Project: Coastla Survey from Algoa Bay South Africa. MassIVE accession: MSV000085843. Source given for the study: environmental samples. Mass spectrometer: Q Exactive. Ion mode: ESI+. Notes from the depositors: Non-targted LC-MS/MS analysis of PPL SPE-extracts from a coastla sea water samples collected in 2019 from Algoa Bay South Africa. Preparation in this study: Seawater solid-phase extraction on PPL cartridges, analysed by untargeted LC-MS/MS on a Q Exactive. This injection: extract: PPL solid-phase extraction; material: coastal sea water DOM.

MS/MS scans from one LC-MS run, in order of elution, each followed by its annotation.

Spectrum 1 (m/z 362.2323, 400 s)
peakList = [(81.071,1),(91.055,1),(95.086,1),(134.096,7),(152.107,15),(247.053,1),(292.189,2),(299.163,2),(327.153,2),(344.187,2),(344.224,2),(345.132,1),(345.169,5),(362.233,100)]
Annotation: Main product ions: 152.107 C9H14NO+, 134.096 C9H12N+, 81.071 C6H9+. Ion formula C21H32NO4+; adduct and structure open.

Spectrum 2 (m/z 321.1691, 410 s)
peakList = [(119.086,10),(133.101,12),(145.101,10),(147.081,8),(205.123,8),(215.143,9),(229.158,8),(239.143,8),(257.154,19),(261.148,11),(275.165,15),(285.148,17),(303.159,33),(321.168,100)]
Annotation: Main product ions: 303.159 C18H23O4+, 285.148 C18H21O3+, 275.165 C17H23O3+, 257.154 C17H21O2+, 145.101 C11H13+, 133.101 C10H13+. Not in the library, but it fragments like Burrodin (C=C1C(=O)OC2CC(C)C3C(O)CC(=O)C3(C)CC12) offset by +56.0262 = +C3H4O. So [M+H]+ of C18H24O5. Treat the relationship as a lead only.

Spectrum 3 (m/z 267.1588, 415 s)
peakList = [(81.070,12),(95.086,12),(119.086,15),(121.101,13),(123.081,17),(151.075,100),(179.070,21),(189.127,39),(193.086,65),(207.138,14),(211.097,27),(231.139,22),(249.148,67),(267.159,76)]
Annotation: Fragment formulas: 249.148 C15H21O3+, 231.139 C15H19O2+, 211.097 C11H15O4+, 193.086 C11H13O3+, 189.127 C13H17O+, 151.075 C9H11O2+. Level 3: related to the [M+H]+ ion of Walleminone, C=C1CC(O)C(O)C(C)C(=O)CC2C1CC2(C)C, with +O -H2 (+13.9793 Da). Ion C15H23O4+, neutral C15H22O4. The formula is firmer than the structure.

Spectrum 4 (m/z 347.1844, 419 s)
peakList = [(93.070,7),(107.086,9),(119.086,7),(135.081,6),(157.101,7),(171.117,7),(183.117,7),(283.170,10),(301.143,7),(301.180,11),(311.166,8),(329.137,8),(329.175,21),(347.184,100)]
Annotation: No annotation.

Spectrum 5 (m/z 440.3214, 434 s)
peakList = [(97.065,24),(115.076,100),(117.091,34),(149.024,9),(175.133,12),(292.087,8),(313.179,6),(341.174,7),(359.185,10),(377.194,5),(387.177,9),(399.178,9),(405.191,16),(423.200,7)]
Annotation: Main product ions: 175.133 C9H19O3+, 149.024 C8H5O3+, 117.091 C6H13O2+, 115.076 C6H11O2+, 97.065 C6H9O+. Likely formula C21H42O8 ([M+NH4]+, ion C21H46NO8+). Class: Organooxygen compounds.

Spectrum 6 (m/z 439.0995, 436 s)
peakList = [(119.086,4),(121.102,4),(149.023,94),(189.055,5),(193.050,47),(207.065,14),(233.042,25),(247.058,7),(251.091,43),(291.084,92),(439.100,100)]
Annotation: Assigned ions: 291.084 C13H16NaO6+, 149.023 C8H5O3+. Likely formula C21H20O9 ([M+Na]+, ion C21H20NaO9+).

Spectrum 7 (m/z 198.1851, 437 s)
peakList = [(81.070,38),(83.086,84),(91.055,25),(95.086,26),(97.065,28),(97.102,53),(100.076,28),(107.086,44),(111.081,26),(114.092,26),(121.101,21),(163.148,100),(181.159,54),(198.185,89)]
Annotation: Assigned ions: 163.148 C12H19+, 83.086 C6H11+. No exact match. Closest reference: 3-hydroxylauric acid, CCCCCCCCCC(O)CC(=O)O ([M+H-H2O]+ 199.1693), shifted by -0.9840 (+HN -O). Ion formula C12H24NO+. Suggests O replaced by NH (such as acid to amide). The link is tentative.

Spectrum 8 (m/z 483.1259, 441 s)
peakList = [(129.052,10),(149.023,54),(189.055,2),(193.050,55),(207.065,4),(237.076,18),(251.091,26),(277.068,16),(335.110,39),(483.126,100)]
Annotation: Assigned ions: 335.110 C15H20NaO7+, 193.050 C10H9O4+, 149.023 C8H5O3+. Likely formula C23H24O10 ([M+Na]+, ion C23H24NaO10+).

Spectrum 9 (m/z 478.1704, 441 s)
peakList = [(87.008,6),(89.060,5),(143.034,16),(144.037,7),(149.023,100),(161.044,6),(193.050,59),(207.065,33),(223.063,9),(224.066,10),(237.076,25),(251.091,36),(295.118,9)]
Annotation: Fragment formulas: 251.091 C13H15O5+, 237.076 C12H13O5+, 207.065 C11H11O4+, 193.050 C10H9O4+, 149.023 C8H5O3+, 143.034 C6H7O4+. Likely formula C23H24O10 ([M+NH4]+, ion C23H28NO10+).

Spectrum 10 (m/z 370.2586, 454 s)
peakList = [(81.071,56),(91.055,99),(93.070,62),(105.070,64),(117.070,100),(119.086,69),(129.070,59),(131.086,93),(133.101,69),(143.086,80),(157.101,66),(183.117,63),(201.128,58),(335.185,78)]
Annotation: Fragments: 117.070 C9H9+, 91.055 C7H7+. Ion formula C20H36NO5+; adduct and structure open.

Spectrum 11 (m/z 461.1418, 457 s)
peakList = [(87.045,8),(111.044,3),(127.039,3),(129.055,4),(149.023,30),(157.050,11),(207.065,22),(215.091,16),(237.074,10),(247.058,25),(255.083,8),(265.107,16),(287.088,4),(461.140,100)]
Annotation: Fragment formulas: 247.058 C11H12NaO5+, 207.065 C11H11O4+, 149.023 C8H5O3+. Likely formula C21H26O10 ([M+Na]+, ion C21H26NaO10+).

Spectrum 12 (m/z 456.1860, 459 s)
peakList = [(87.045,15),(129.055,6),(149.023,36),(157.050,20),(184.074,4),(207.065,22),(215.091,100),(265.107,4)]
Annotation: Fragments: 215.091 C10H15O5+, 207.065 C11H11O4+, 157.050 C7H9O4+, 149.023 C8H5O3+. Likely formula C21H26O10 ([M+NH4]+, ion C21H30NO10+).

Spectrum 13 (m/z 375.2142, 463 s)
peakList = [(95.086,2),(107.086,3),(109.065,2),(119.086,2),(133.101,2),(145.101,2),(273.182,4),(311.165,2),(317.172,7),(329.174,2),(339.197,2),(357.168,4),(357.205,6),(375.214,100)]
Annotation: Main product ions: 357.205 C20H30NaO4+, 329.174 C18H26NaO4+, 317.172 C17H26NaO4+, 133.101 C10H13+, 119.086 C9H11+, 107.086 C8H11+. Likely formula C20H32O5 ([M+Na]+, ion C20H32NaO5+).

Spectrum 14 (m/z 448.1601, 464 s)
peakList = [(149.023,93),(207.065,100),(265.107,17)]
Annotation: Ion formula C22H26NO9+; adduct and structure open.

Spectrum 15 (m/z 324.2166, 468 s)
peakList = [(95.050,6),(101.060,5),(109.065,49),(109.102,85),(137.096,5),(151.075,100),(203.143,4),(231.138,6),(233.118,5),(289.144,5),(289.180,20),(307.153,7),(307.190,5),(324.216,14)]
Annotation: Peaks explained: 151.075 C9H11O2+, 109.102 C8H13+. Ion formula C18H30NO4+; adduct and structure open.

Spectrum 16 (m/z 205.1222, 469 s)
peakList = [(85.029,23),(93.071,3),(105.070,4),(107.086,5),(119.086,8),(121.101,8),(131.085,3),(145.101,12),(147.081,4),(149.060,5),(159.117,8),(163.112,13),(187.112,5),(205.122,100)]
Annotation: Fragment formulas: 163.112 C11H15O+, 145.101 C11H13+, 119.086 C9H11+, 85.029 C4H5O2+. Ion formula C13H17O2+; adduct and structure open.

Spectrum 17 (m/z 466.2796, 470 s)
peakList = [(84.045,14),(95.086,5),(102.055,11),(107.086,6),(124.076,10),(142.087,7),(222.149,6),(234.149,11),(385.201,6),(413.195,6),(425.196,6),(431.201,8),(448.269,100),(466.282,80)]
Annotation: Ion formula C25H40NO7+; adduct and structure open.

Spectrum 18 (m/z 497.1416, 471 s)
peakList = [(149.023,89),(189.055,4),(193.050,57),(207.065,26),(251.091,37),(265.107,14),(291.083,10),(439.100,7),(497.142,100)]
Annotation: Main product ions: 251.091 C13H15O5+, 193.050 C10H9O4+, 149.023 C8H5O3+. Likely formula C24H26O10 ([M+Na]+, ion C24H26NaO10+).

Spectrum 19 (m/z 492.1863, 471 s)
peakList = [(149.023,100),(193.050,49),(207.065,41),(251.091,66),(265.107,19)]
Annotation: Peaks explained: 251.091 C13H15O5+, 207.065 C11H11O4+, 193.050 C10H9O4+, 149.023 C8H5O3+. Likely formula C24H26O10 ([M+NH4]+, ion C24H30NO10+).

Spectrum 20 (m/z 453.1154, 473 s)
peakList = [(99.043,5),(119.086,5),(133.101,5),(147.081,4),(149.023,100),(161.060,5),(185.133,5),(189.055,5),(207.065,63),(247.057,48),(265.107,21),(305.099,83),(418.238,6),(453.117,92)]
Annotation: Assigned ions: 305.099 C14H18NaO6+, 149.023 C8H5O3+. Likely formula C22H22O9 ([M+Na]+, ion C22H22NaO9+).

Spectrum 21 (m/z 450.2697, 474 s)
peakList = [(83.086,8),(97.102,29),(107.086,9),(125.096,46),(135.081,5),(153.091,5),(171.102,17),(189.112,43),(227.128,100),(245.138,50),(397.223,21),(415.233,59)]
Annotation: Fragments: 415.233 C21H35O8+, 227.128 C12H19O4+. Ion formula probably C21H40NO9+.

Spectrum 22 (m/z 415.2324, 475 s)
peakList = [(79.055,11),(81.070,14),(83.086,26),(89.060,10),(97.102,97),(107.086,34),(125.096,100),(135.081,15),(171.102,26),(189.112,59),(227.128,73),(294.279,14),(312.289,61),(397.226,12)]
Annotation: Assigned ions: 227.128 C12H19O4+, 125.096 C8H13O+, 97.102 C7H13+. Ion formula C21H35O8+; adduct and structure open.

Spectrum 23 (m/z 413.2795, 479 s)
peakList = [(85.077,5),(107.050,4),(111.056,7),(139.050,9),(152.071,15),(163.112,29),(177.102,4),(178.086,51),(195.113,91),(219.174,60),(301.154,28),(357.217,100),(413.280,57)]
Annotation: Fragment formulas: 357.217 C21H29N2O3+, 195.113 C10H15N2O2+. Likely formula C25H36N2O3 ([M+H]+, ion C25H37N2O3+).

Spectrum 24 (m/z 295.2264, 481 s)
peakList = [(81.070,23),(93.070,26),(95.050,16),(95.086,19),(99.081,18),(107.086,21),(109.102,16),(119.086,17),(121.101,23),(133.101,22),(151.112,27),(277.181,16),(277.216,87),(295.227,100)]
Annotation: Fragments: 277.216 C18H29O2+, 151.112 C10H15O+, 133.101 C10H13+, 121.101 C9H13+, 93.070 C7H9+, 81.070 C6H9+. Ion formula C18H31O3+; adduct and structure open. Class: Fatty Acyls.

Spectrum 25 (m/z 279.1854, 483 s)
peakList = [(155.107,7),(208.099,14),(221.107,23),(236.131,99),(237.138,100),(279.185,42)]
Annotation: Fragment formulas: 237.138 C16H17N2+, 221.107 C15H13N2+. Likely formula C19H22N2 ([M+H]+, ion C19H23N2+).
Possible structures for C19H22N2 [M+H]+ (probability): CCN(c1ccc(-c2cc3ccccc3[nH]2)cc1)C(C)C (in silico) 10%; not listed 90%

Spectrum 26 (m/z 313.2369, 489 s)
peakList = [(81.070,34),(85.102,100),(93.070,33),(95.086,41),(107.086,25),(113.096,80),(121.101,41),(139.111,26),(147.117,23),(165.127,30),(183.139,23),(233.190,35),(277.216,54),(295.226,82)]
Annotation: Fragments: 113.096 C7H13O+, 85.102 C6H13+. Ion formula C18H33O4+; adduct and structure open.
Possible structures for C18H32O4 [M+H]+ (probability): 10,12-dioxooctadecanoic acid, CCCCCCC(=O)CC(=O)CCCCCCCCC(=O)O 13%; not listed 87%

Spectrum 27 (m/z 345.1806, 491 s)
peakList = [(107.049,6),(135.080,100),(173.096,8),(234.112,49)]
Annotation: Assigned ions: 234.112 C13H16NO3+, 173.096 C12H13O+, 135.080 C9H11O+, 107.049 C7H7O+. Ion formula C19H25N2O4+; adduct and structure open.

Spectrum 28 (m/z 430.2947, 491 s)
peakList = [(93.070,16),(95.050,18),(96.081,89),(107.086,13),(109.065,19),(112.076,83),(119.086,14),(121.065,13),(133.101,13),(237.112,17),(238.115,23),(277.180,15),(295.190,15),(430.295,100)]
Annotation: Assigned ions: 112.076 C6H10NO+, 109.065 C7H9O+, 96.081 C6H10N+. Ion formula C26H40NO4+; adduct and structure open.

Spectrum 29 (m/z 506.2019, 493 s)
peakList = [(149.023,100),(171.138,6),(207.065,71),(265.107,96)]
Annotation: Peaks explained: 265.107 C14H17O5+, 149.023 C8H5O3+. Likely formula C25H28O10 ([M+NH4]+, ion C25H32NO10+). Class: Carboxylic acids and derivatives.
Possible structures for C25H28O10 [M+NH4]+ (probability): CC(O)COC(=O)c1ccc(C(=O)OCC(C)OC(=O)c2ccc(C(=O)OCC(C)O)cc2)cc1 6%; CC(O)COC(=O)c1ccccc1C(=O)OCC(C)OC(=O)c1ccccc1C(=O)OCC(C)O (in silico) 4%; not listed 90%

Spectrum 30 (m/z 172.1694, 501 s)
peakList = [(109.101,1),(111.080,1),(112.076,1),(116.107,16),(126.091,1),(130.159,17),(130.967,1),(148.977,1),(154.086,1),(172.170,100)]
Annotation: Main product ions: 130.159 C8H20N+, 116.107 C6H14NO+, 109.101 C8H13+. Likely formula C10H21NO ([M+H]+, ion C10H22NO+).
Possible structures for C10H21NO [M+H]+ (probability): N,N-Dibutylacetamide, CCCCN(CCCC)C(C)=O 17%; not listed 83%

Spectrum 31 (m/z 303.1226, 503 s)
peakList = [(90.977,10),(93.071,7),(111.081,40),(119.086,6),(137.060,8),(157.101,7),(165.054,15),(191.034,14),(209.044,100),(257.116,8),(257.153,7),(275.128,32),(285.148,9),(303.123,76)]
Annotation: Fragment formulas: 275.128 C16H19O4+, 209.044 C10H9O5+, 165.054 C9H9O3+, 111.081 C7H11O+. Ion formula C17H19O5+; adduct and structure open.

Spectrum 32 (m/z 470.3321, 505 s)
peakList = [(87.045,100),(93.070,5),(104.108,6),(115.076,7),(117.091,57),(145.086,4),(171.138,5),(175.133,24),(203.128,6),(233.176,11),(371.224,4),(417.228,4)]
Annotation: Fragments: 233.176 C12H25O4+, 175.133 C9H19O3+, 117.091 C6H13O2+, 87.045 C4H7O2+. Likely formula C22H44O9 ([M+NH4]+, ion C22H48NO9+).

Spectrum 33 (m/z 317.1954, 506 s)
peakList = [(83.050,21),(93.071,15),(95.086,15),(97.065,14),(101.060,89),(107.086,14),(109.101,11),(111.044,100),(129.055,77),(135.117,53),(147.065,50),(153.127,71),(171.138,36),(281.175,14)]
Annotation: Main product ions: 129.055 C6H9O3+, 111.044 C6H7O2+, 101.060 C5H9O2+. Likely formula C16H28O6 ([M+H]+, ion C16H29O6+).
